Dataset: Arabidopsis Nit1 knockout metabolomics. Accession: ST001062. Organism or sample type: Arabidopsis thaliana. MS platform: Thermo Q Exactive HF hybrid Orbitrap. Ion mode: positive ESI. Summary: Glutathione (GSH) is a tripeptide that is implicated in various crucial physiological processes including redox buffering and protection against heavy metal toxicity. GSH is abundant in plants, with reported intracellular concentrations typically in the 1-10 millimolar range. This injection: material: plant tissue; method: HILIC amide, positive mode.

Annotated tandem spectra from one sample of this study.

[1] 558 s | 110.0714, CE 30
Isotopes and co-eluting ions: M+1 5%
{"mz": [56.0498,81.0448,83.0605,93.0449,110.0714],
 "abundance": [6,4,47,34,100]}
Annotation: Composition C5H8N3+; not identified further. May be an in-source fragment. Confidence 1.00.
Peaks: 110.0714 C5H8N3+ precursor; 93.0449 C5H5N2+; 83.0605 C4H7N2+; 81.0448 C4H5N2+; 56.0498 C3H6N+

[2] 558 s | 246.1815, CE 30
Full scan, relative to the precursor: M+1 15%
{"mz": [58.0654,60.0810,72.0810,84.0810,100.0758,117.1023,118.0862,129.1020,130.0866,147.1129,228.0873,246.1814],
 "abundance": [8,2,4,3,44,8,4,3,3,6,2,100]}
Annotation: Composition C11H24N3O3+; not identified further. Confidence 0.95.
Chance of each structure for C11H24N3O3 [M]+: C[N+](C)(C)CC(=O)NC(CCCCN)C(=O)O (in silico), p=0.13; C[N+](C)(C)CC(=O)NCCCCC(N)C(=O)O, p=0.04; other, p=0.83
Peaks: 246.1814 C11H24N3O3+ precursor; 147.1129 C6H15N2O2+; 130.0866 C6H12NO2+; 129.1020 C6H13N2O+; 118.0862 C5H12NO2+; 117.1023 C5H13N2O+; 100.0758 C5H10NO+; 84.0810 C5H10N+; 72.0810 C4H10N+; 60.0810 C3H10N+; 58.0654 C3H8N+

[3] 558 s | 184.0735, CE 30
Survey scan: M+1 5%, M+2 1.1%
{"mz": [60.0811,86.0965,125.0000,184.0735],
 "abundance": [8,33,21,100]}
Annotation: Best structure, with high confidence: Phosphocholine, C[N+](C)(C)CCOP(=O)([O-])O (C5H15NO4P, [M]+). Confidence 0.96.
Chance of each structure for C5H14NO4P [M]+: Phosphocholine, C[N+](C)(C)CCOP(=O)([O-])O, p=0.96; other, p=0.04
Peaks: 184.0735 C5H15NO4P+ precursor; 125.0000 C2H6O4P+; 86.0965 C5H12N+; 60.0811 C3H10N+ protonated trimethylamine

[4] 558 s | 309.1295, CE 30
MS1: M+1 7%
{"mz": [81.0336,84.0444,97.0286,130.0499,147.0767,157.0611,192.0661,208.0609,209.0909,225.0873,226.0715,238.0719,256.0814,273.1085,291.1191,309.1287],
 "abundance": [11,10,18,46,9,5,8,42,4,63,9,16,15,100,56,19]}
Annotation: Likely formula C11H20N2O8 ([M+H]+, ion C11H21N2O8+). Confidence 1.00.
Chance of each structure for C11H20N2O8 [M+H]+: NC(=O)CCC(NCC(=O)C(O)C(O)C(O)CO)C(=O)O, p=0.45; NC(=O)CCC(NC(C=O)C(O)C(O)C(O)CO)C(=O)O (in silico), p=0.03; other, p=0.52
Peaks: 309.1287 C11H21N2O8+ precursor; 291.1191 C11H19N2O7+; 273.1085 C11H17N2O6+; 256.0814 C11H14NO6+; 238.0719 C11H12NO5+; 226.0715 C10H12NO5+; 225.0873 C10H13N2O4+; 208.0609 C10H10NO4+; 192.0661 C10H10NO3+; 157.0611 C6H9N2O3+; 147.0767 C5H11N2O3+; 130.0499 C5H8NO3+; 97.0286 C5H5O2+; 84.0444 C4H6NO+; 81.0336 C5H5O+

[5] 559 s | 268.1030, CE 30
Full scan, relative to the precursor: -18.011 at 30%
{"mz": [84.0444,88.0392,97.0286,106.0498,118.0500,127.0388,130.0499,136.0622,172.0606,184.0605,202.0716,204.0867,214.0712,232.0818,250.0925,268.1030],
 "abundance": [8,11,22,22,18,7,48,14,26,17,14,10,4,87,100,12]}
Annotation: Likely formula C9H17NO8 ([M+H]+, ion C9H18NO8+). Confidence 1.00.
Chance of each structure for C9H17NO8 [M+H]+: N-(1-Deoxy-1-fructosyl)serine, O=C(O)C(CO)NCC1(O)OC(CO)C(O)C1O, p=0.11; other, p=0.89
Peaks: 268.1030 C9H18NO8+ precursor; 250.0925 C9H16NO7+; 232.0818 C9H14NO6+; 214.0712 C9H12NO5+; 204.0867 C8H14NO5+; 202.0716 C8H12NO5+; 184.0605 C8H10NO4+; 172.0606 C7H10NO4+; 130.0499 C5H8NO3+; 127.0388 C6H7O3+; 118.0500 C4H8NO3+; 106.0498 C3H8NO3+; 97.0286 C5H5O2+; 88.0392 C3H6NO2+; 84.0444 C4H6NO+
